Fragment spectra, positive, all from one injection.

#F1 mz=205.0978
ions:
  - [91.056, 67]
  - [115.055, 199, "C9H7+ (C2H6N2O2 lost)"]
  - [117.059, 112]
  - [118.066, 972, "C8H8N+ (piece *c1c[nH]c2ccccc12)"]
  - [119.068, 67]
  - [130.066, 223, "C9H8N+ indolylmethyl (quinolinium)"]
  - [132.081, 290, "C9H10N+ (piece *Cc1c[nH]c2ccccc12)"]
  - [142.066, 224, "C10H8N+ (CH5NO2 lost)"]
  - [143.073, 500, "C10H9N+•"]
  - [144.081, 543, "C10H10N+ (CH3NO2 lost)"]
  - [145.085, 39]
  - [146.060, 1000, "C9H8NO+ (C2H5NO lost)"]
  - [147.063, 98]
  - [159.092, 159, "C10H11N2+ tryptophan immonium"]
  - [170.061, 185, "C11H8NO+ (H2O + NH3 lost)"]
  - [188.072, 160, "C11H10NO2+ (NH3 lost)"]
Interpretation: Tryptophan, C11H12N2O2, [M+H]+, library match (level 2). SMILES NC(Cc1c[nH]c2ccccc12)C(=O)O A positional isomer or stereoisomer could give the same spectrum. Class: Organoheterocyclic compounds / Indoles and derivatives. Eluted at 0.9 min.

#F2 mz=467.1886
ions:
  - [287.124, 78]
  - [305.137, 1000, "C15H22NaO5+ (C6H10O5 lost)"]
  - [306.141, 200]
  - [467.189, 313, "C21H32NaO10+ (precursor)"]
Interpretation: Likely formula C21H32O10 ([M+Na]+, ion C21H32NaO10+). Eluted at 1.5 min.

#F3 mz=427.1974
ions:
  - [135.082, 207]
  - [147.081, 155, "C10H11O+"]
  - [159.081, 151, "C11H11O+"]
  - [159.120, 149]
  - [161.095, 228]
  - [172.090, 99]
  - [175.077, 199]
  - [175.113, 138, "C12H15O+"]
  - [187.111, 257]
  - [193.085, 120]
  - [201.129, 219, "C14H17O+"]
  - [203.108, 249, "C13H15O2+"]
  - [217.121, 183]
  - [219.138, 151, "C14H19O2+"]
  - [229.122, 193, "C15H17O2+ (C6H14O7 lost)"]
  - [247.134, 434, "C15H19O3+ (C6H12O6 lost)"]
  - [265.144, 1000, "C15H21O4+ (C6H10O5 lost)"]
  - [266.147, 152]
Interpretation: Likely formula C21H30O9 ([M+H]+, ion C21H31O9+). Eluted at 1.6 min.

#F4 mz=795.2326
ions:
  - [145.053, 49]
  - [185.043, 41, "C6H10NaO5+"]
  - [247.057, 598]
  - [248.061, 57]
  - [263.125, 54]
  - [381.138, 55, "C13H26NaO11+"]
  - [409.111, 1000, "C17H22NaO10+"]
  - [410.117, 195]
  - [411.126, 38]
  - [411.200, 86, "C19H32NaO8+"]
  - [447.186, 303]
  - [448.191, 144]
  - [449.189, 35]
  - [453.158, 32]
  - [462.167, 162, "C25H27NaO7+•"]
  - [462.674, 33]
  - [463.135, 40]
  - [481.140, 83, "C15H29O17+"]
Interpretation: The ion is C34H44NaO20+. Eluted at 3.2 min.

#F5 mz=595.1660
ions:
  - [295.060, 272, "C17H11O5+"]
  - [307.062, 251, "C18H11O5+"]
  - [325.071, 1000, "C18H13O6+"]
  - [337.071, 688, "C19H13O6+"]
  - [349.071, 243]
  - [355.081, 573]
  - [379.082, 856]
  - [380.084, 193]
  - [391.082, 447]
  - [403.081, 327]
  - [409.093, 544]
  - [421.093, 442]
  - [427.102, 351]
  - [439.104, 499]
  - [457.113, 650, "C23H21O10+ (C4H10O5 lost)"]
  - [458.117, 196]
  - [481.114, 281, "C25H21O10+ (C2H10O5 lost)"]
  - [559.146, 186, "C27H27O13+ (2 H2O lost)"]
Interpretation: C27H30O15, seen as [M+H]+. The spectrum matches Vicenin 2, O=c1cc(-c2ccc(O)cc2)oc2c(C3OC(CO)C(O)C(O)C3O)c(O)c(C3OC(CO)C(O)C(O)C3O)c(O)c12 (MSI level 2). Ambiguous: 5,7-dihydroxy-3-(4-hydroxyphenyl)-6,8-bis[3,4,5-trihydroxy-6-(hydroxymethyl)oxan-2-yl]chromen-4-one (O=c1c(-c2ccc(O)cc2)coc2c(C3OC(CO)C(O)C(O)C3O)c(O)c(C3OC(CO)C(O)C(O)C3O)c(O)c12) fits too. Compound class: Phenylpropanoids and polyketides > Flavonoids. Eluted at 3.3 min.

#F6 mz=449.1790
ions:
  - [287.126, 1000, "C15H20NaO4+ (C6H10O5 lost)"]
  - [288.129, 183]
  - [449.178, 284, "C21H30NaO9+ (precursor)"]
Interpretation: Likely formula C21H30O9 ([M+Na]+, ion C21H30NaO9+). Eluted at 3.8 min.

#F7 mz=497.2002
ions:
  - [185.044, 38]
  - [271.045, 48]
  - [289.054, 126, "C9H14NaO9+"]
  - [411.205, 49]
  - [412.205, 38]
  - [451.195, 43, "C21H32NaO9+ (CH2O2 lost)"]
  - [453.213, 339, "C21H34NaO9+ (CO2 lost)"]
  - [454.214, 81]
  - [495.159, 45]
  - [495.185, 46]
  - [497.200, 1000, "C22H34NaO11+ (precursor)"]
Interpretation: Likely formula C22H34O11 ([M+Na]+, ion C22H34NaO11+). Eluted at 3.8 min.

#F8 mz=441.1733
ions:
  - [203.052, 47]
  - [227.052, 53]
  - [243.048, 177, "C8H12NaO7+ (C11H18O3 lost)"]
  - [245.063, 172]
  - [271.044, 54, "C9H12NaO8+ (C10H18O2 lost)"]
  - [287.038, 830, "C9H12NaO9+ (C10H18O lost)"]
  - [288.040, 85]
  - [289.053, 1000, "C9H14NaO9+ (C10H16O lost)"]
  - [290.055, 82]
  - [291.057, 41]
  - [337.161, 31]
  - [371.135, 30]
  - [397.183, 190]
  - [441.174, 566, "C19H30NaO10+ (precursor)"]
Interpretation: Likely formula C19H30O10 ([M+Na]+, ion C19H30NaO10+). Eluted at 3.8 min.

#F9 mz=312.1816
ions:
  - [81.073, 136]
  - [95.086, 182, "C7H11+"]
  - [112.039, 57, "C5H6NO2+"]
  - [114.019, 65, "C4H4NO3+ (C12H22O2 lost)"]
  - [128.033, 126]
  - [137.133, 1000, "C10H17+ (C6H9NO5 lost)"]
  - [138.138, 113]
  - [140.035, 267, "C6H6NO3+ (C10H20O2 lost)"]
  - [158.045, 305, "C6H8NO4+ (C10H18O lost)"]
  - [170.045, 67, "C7H8NO4+ (C9H18O lost)"]
  - [176.056, 195, "C6H10NO5+ (C10H16 lost)"]
  - [188.055, 138]
  - [210.149, 61, "C12H20NO2+ (C4H6O3 lost)"]
  - [220.131, 47]
  - [224.164, 50]
  - [238.145, 119, "C13H20NO3+ (C3H6O2 lost)"]
  - [252.159, 62]
  - [312.180, 811, "C16H26NO5+ (precursor)"]
Interpretation: Likely formula C16H25NO5 ([M+H]+, ion C16H26NO5+). Eluted at 4.0 min.

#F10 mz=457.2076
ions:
  - [109.030, 206]
  - [121.100, 79]
  - [127.039, 164, "C6H7O3+"]
  - [133.102, 101, "C10H13+"]
  - [135.081, 98, "C9H11O+"]
  - [137.096, 255, "C9H13O+"]
  - [145.050, 95, "C6H9O4+"]
  - [149.096, 103, "C10H13O+"]
  - [149.133, 114, "C11H17+"]
  - [151.112, 1000, "C10H15O+"]
  - [159.029, 173, "C6H7O5+"]
  - [165.128, 509, "C11H17O+"]
  - [166.131, 82]
  - [191.143, 141]
  - [193.158, 123, "C13H21O+"]
  - [209.154, 898, "C13H21O2+"]
  - [210.154, 115]
  - [455.194, 187]
Interpretation: Likely formula C22H32O10 ([M+H]+, ion C22H33O10+). Likely class: Fatty Acyls. Eluted at 4.2 min.
Ranked candidates for C22H32O10 [M+H]+: CC1=CC(=O)CC(C)(C)C1C=CC(C)OC1OC(COC(=O)CC(=O)O)C(O)C(O)C1O (in silico): 0.15; not listed: 0.85

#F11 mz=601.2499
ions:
  - [85.029, 113, "C4H5O2+"]
  - [109.029, 90, "C6H5O2+"]
  - [121.099, 74]
  - [127.040, 436, "C6H7O3+"]
  - [137.096, 250, "C9H13O+"]
  - [145.049, 69]
  - [149.134, 123, "C11H17+"]
  - [151.113, 231, "C10H15O+"]
  - [161.059, 170]
  - [165.128, 226, "C11H17O+"]
  - [173.133, 65, "C13H17+"]
  - [191.147, 83]
  - [193.087, 86, "C11H13O3+"]
  - [209.154, 1000, "C13H21O2+"]
  - [210.157, 199]
  - [231.052, 151]
  - [409.110, 145]
  - [599.214, 118]
Interpretation: Likely formula C28H40O14 ([M+H]+, ion C28H41O14+). Eluted at 4.5 min.
Ranked candidates for C28H40O14 [M+H]+: CC1=CC(=O)CC(C)(C)C1C=CC(C)OC1OC(COC(=O)CC(=O)O)C(O)C(OC(=O)CC(C)(O)CC(=O)O)C1O (in silico): 0.11; not listed: 0.89

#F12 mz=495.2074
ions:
  - [85.030, 57]
  - [97.032, 55]
  - [99.043, 63]
  - [103.041, 82]
  - [109.029, 258, "C6H5O2+"]
  - [127.040, 1000, "C6H7O3+"]
  - [128.045, 43]
  - [145.052, 127]
  - [147.023, 43]
  - [159.031, 69]
  - [187.060, 51, "C8H11O5+"]
  - [193.051, 62, "C10H9O4+"]
  - [213.041, 84]
  - [231.048, 103]
  - [331.188, 115]
Interpretation: Likely formula C21H34O13 ([M+H]+, ion C21H35O13+). This ion alone may not settle the call. Eluted at 4.6 min.

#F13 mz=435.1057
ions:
  - [229.048, 1000, "C11H10NaO4+"]
  - [230.051, 125]
  - [244.051, 191, "C15H9NaO2+•"]
  - [247.058, 164, "C11H12NaO5+ (C11H8O3 lost)"]
  - [253.055, 417]
  - [254.057, 32]
  - [338.074, 55]
Interpretation: The ion is C22H20NaO8+. Eluted at 5.0 min.

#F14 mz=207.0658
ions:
  - [91.055, 135]
  - [121.029, 86, "C7H5O2+ (C4H6O2 lost)"]
  - [121.065, 384, "C8H9O+ (C3H2O3 lost)"]
  - [134.037, 91]
  - [135.044, 145, "C8H7O2+ (C3H4O2 lost)"]
  - [146.037, 108, "C9H6O2+•"]
  - [148.052, 200, "C9H8O2+•"]
  - [149.024, 764, "C8H5O3+ (C3H6O lost)"]
  - [151.076, 286, "C9H11O2+ (C2O2 lost)"]
  - [162.031, 123, "C9H6O3+•"]
  - [163.040, 502, "C9H7O3+ (C2H4O lost)"]
  - [163.076, 181, "C10H11O2+ (CO2 lost)"]
  - [164.047, 832, "C9H8O3+•"]
  - [165.050, 70]
  - [191.035, 164, "C10H7O4+ (CH4 lost)"]
  - [192.042, 1000, "C10H8O4+•"]
  - [193.045, 91]
  - [207.066, 947, "C11H11O4+ (precursor)"]
Interpretation: Neutral formula C11H10O4 ([M+H]+); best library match Citropten, SMILES COc1cc(OC)c2ccc(=O)oc2c1. A positional isomer or stereoisomer could give the same spectrum. Belongs to Coumarins and derivatives. Eluted at 5.1 min.

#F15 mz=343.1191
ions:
  - [167.034, 46, "C8H7O4+ (C11H12O2 lost)"]
  - [211.062, 20]
  - [270.089, 24]
  - [285.076, 46]
  - [298.084, 23]
  - [299.092, 214, "C17H15O5+ (C2H4O lost)"]
  - [300.096, 42]
  - [312.063, 23]
  - [313.071, 107, "C17H13O6+ (C2H6 lost)"]
  - [314.079, 57]
  - [327.087, 661, "C18H15O6+ (CH4 lost)"]
  - [328.094, 544]
  - [329.097, 89]
  - [343.118, 1000, "C19H19O6+ (precursor)"]
Interpretation: Putatively 5,7,3',4'-Tetramethoxyflavone (C19H18O6, [M+H]+): COc1cc(OC)c2c(=O)cc(-c3ccc(OC)c(OC)c3)oc2c1 A positional isomer or stereoisomer could give the same spectrum. Class: Phenylpropanoids and polyketides > Flavonoids. Eluted at 5.4 min.

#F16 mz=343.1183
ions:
  - [167.034, 63, "C8H7O4+ (C11H12O2 lost)"]
  - [196.036, 30]
  - [211.060, 117, "C10H11O5+ (C9H8O lost)"]
  - [270.090, 58]
  - [284.063, 32]
  - [285.077, 78, "C16H13O5+ (C3H6O lost)"]
  - [298.084, 39]
  - [299.093, 327, "C17H15O5+ (C2H4O lost)"]
  - [300.096, 60]
  - [312.063, 64]
  - [313.071, 126, "C17H13O6+ (C2H6 lost)"]
  - [314.078, 98]
  - [327.087, 868, "C18H15O6+ (CH4 lost)"]
  - [328.094, 606, "C18H16O6+•"]
  - [329.095, 107]
  - [343.118, 1000, "C19H19O6+ (precursor)"]
Interpretation: Likely formula C19H18O6 ([M+H]+, ion C19H19O6+). Likely class: Flavonoids. Eluted at 5.4 min.
Ranked candidates for C19H18O6 [M+H]+: COc1cc(OC)c2c(=O)cc(-c3ccc(OC)c(OC)c3)oc2c1: 0.08; 5,7,2',6'-tetramethoxyflavone, COc1cc(OC)c2c(=O)cc(-c3c(OC)cccc3OC)oc2c1: 0.03; not listed: 0.89

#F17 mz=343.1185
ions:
  - [181.014, 48, "C8H5O5+ (C11H14O lost)"]
  - [285.076, 101, "C16H13O5+ (C3H6O lost)"]
  - [313.071, 1000, "C17H13O6+ (C2H6 lost)"]
  - [314.075, 170]
  - [328.094, 77]
  - [343.118, 260, "C19H19O6+ (precursor)"]
Interpretation: 6-Demethoxytangeretin, C19H18O6, [M+H]+, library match (level 2). SMILES O(C)c1cc(OC)c(OC)c2oc(-c3ccc(OC)cc3)cc(=O)c12. Belongs to Phenylpropanoids and polyketides / Flavonoids. Eluted at 5.5 min.

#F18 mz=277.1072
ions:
  - [137.060, 173, "C8H9O2+ (C7H8O3 lost)"]
  - [149.060, 107, "C9H9O2+ (C6H8O3 lost)"]
  - [150.063, 35]
  - [193.049, 1000, "C10H9O4+ (C5H8O lost)"]
  - [194.055, 55]
  - [277.106, 94, "C15H17O5+ (precursor)"]
Interpretation: Likely formula C15H16O5 ([M+H]+, ion C15H17O5+). Likely class: Coumarins and derivatives. Eluted at 5.6 min.
Ranked candidates for C15H16O5 [M+H]+: 7-(2-hydroxy-3-methylbut-3-enoxy)-6-methoxychromen-2-one, C=C(C)C(O)COc1cc2oc(=O)ccc2cc1OC: 0.07; 7-[(3,3-dimethyloxiran-2-yl)methoxy]-6-methoxychromen-2-one, COc1cc2ccc(=O)oc2cc1OCC1OC1(C)C: 0.04; not listed: 0.89

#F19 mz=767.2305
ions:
  - [365.062, 106]
  - [380.087, 151, "C19H17NaO7+•"]
  - [395.111, 1000, "C20H20NaO7+"]
  - [396.115, 272]
  - [397.116, 38]
Interpretation: The ion is C40H40NaO14+. Likely class: Flavonoids. Eluted at 6.1 min.

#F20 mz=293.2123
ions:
  - [81.071, 241, "C6H9+"]
  - [95.086, 194, "C7H11+ (C11H18O3 lost)"]
  - [105.070, 362, "C8H9+ (C10H20O3 lost)"]
  - [107.087, 279, "C8H11+ (C10H18O3 lost)"]
  - [109.065, 223, "C7H9O+ (C11H20O2 lost)"]
  - [109.101, 210, "C8H13+ (C10H16O3 lost)"]
  - [119.087, 253]
  - [121.065, 187, "C8H9O+ (C10H20O2 lost)"]
  - [131.087, 276, "C10H11+ (C8H18O3 lost)"]
  - [133.101, 414, "C10H13+ (C8H16O3 lost)"]
  - [145.100, 324]
  - [147.116, 289]
  - [149.097, 185, "C10H13O+ (C8H16O2 lost)"]
  - [151.112, 225, "C10H15O+ (C8H14O2 lost)"]
  - [159.117, 261, "C12H15+ (C6H14O3 lost)"]
  - [173.132, 207, "C13H17+ (C5H12O3 lost)"]
  - [257.190, 198, "C18H25O+ (2 H2O lost)"]
  - [275.201, 1000, "C18H27O2+ (H2O lost)"]
Interpretation: Likely formula C18H28O3 ([M+H]+, ion C18H29O3+). Eluted at 6.5 min.
Ranked candidates for C18H28O3 [M+H]+: 10-OPDA, CCC=CCC1C=CC(=O)C1CCCCCCCC(=O)O: 0.08; 8-[3-oxo-2-[(E)-pent-2-enyl]cyclopenten-1-yl]octanoic acid, CCC=CCC1=C(CCCCCCCC(=O)O)CCC1=O: 0.08; not listed: 0.84

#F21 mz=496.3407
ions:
  - [86.098, 56]
  - [104.109, 186]
  - [125.001, 76, "C2H6O4P+"]
  - [184.074, 1000, "C5H15NO4P+"]
  - [185.076, 59]
  - [313.274, 63, "C19H37O3+ (C5H14NO4P lost)"]
  - [496.341, 135, "C24H51NO7P+ (precursor)"]
Interpretation: C24H50NO7P, seen as [M+H]+: LPC 16:0. The spectrum gives chain length, not branching or attachment site. (lysophosphatidylcholine). Eluted at 7.0 min.

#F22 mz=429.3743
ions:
  - [149.096, 133, "C10H13O+"]
  - [163.111, 176, "C11H15O+"]
  - [165.091, 1000, "C10H13O2+"]
  - [166.094, 113]
  - [175.113, 53, "C12H15O+"]
  - [177.091, 190, "C11H13O2+"]
  - [177.127, 47]
  - [178.096, 38]
  - [191.108, 173, "C12H15O2+"]
  - [192.112, 40]
  - [205.123, 168, "C13H17O2+"]
  - [206.126, 34]
  - [215.144, 37]
  - [219.140, 139]
  - [233.155, 75, "C15H21O2+ (C14H28 lost)"]
  - [275.204, 40]
  - [303.231, 49]
  - [429.375, 191, "C29H49O2+ (precursor)"]
Interpretation: The ion is C29H49O2+. Likely class: Prenol lipids. Eluted at 10.6 min.
Ranked candidates: Cc1c(C)c2c(c(C)c1O)C=CC(C)(CCCC(C)CCCC(C)CCCC(C)C)O2 as [M+H]+: 0.12; Tocopherylquinone, CC1=C(C)C(=O)C(CCC(C)(O)CCCC(C)CCCC(C)CCCC(C)C)=C(C)C1=O as [M+H-H2O]+: 0.09; Cc1c(C)c2c(c(C)c1O)CCC(C)(CCCC(C)CCCC(C)CCCC(C)(C)O)O2 as [M+H-H2O]+: 0.04; 13-hydroxy-alpha-tocopherol, Cc1c(C)c2c(c(C)c1O)CCC(C)(CCCC(C)CCCC(C)CCCC(C)CO)O2 as [M+H-H2O]+: 0.03; not listed: 0.72

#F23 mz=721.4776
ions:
  - [95.087, 63]
  - [135.117, 94, "C10H15+"]
  - [148.998, 1000, "C2H7NaO4P+"]
  - [149.133, 61, "C11H17+"]
  - [261.221, 83, "C18H29O+"]
  - [335.259, 76, "C21H35O3+"]
  - [339.291, 109, "C21H39O3+"]
  - [465.237, 137, "C23H39NaO6P+"]
  - [573.486, 354, "C35H66NaO4+ (C4H5O4P lost)"]
  - [574.490, 190]
  - [595.471, 682]
  - [596.475, 318]
  - [597.486, 287, "C37H66NaO4+ (C2H5O4P lost)"]
  - [598.484, 104]
  - [599.503, 572, "C37H68NaO4+ (C2H3O4P lost)"]
  - [600.511, 70]
  - [719.462, 99]
  - [721.479, 963, "C39H71NaO8P+ (precursor)"]
Interpretation: Likely formula C39H71O8P ([M+Na]+, ion C39H71NaO8P+). Likely class: Glycerophospholipids. Eluted at 10.9 min.
Ranked candidates for C39H71O8P [M+Na]+: CCC=CCC=CCC=CCCCCCCCC(=O)OC(COC(=O)CCCCCCCCCCCCCCC)COP(=O)(O)OCC: 0.30; CCC=CCC=CCC=CCCCCCCCC(=O)OCC(COP(=O)(O)OCC)OC(=O)CCCCCCCCCCCCCCC (in silico): 0.06; CCCCC=CCCCCCCCC(=O)OCC(COP(=O)(O)OCC)OC(=O)CCCCCCCCCC=CCC=CCCCCC: 0.05; not listed: 0.59

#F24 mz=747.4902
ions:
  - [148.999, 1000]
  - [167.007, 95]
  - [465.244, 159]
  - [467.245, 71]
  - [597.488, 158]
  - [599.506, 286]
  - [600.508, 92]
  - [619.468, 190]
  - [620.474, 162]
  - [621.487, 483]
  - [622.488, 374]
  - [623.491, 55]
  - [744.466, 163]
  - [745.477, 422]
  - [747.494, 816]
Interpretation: No annotation. Eluted at 11.4 min.

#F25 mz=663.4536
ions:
  - [311.297, 71]
  - [383.140, 96]
  - [439.202, 451]
  - [440.210, 84]
  - [495.267, 1000, "C30H40O4P+ (C12H24 lost)"]
  - [496.267, 384]
  - [497.277, 77]
  - [551.330, 701, "C34H48O4P+ (C8H16 lost)"]
  - [552.331, 198]
  - [607.393, 318, "C38H56O4P+ (C4H8 lost)"]
  - [608.390, 103]
  - [661.486, 47]
  - [663.460, 257, "C42H64O4P+ (precursor)"]
Interpretation: Neutral formula C42H63O4P ([M+H]+); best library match Tris(2,4-di-tert-butylphenyl)phosphate, SMILES CC(C)(C)c1ccc(OP(=O)(Oc2ccc(C(C)(C)C)cc2C(C)(C)C)Oc2ccc(C(C)(C)C)cc2C(C)(C)C)c(C(C)(C)C)c1. Belongs to Organic phosphoric acids and derivatives. Eluted at 11.8 min.

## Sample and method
Source given for the study: food metagenome
Acquired on: maXis
Extract: ethanol
Material: food and beverage
Method: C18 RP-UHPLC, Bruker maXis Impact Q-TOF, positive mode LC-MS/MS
Data set: Global Foodomics dataset 3500
